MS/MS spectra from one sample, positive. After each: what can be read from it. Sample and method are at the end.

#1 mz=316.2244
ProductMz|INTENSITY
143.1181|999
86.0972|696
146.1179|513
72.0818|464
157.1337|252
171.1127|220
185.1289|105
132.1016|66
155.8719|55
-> Likely formula C15H29N3O4 ([M+H]+, ion C15H30N3O4+). Estimated probability 0.97. Eluted at 16.1 min.

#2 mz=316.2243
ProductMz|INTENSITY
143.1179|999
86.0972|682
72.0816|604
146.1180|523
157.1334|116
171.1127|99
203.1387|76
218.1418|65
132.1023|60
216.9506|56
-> Peaks explained: 143.1179 C7H15N2O+, 86.0972 C5H12N+. Likely formula C15H29N3O4 ([M+H]+, ion C15H30N3O4+). Estimated probability 0.96. Eluted at 16.0 min.

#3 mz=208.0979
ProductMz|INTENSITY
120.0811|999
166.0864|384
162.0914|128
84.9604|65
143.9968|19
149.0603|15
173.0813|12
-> [M+H]+ of N-acetylphenylalanine (C11H13NO3); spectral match. CC(=O)NC(Cc1ccccc1)C(=O)O. Eluted at 16.0 min.

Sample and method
Species: Streptomyces coelicolor
Acquired on: Diones UltiMate 3000
Preparation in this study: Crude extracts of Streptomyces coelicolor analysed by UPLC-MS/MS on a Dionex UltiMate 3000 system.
Title: Streptomyces data August 2019
Tags: Streptomyces
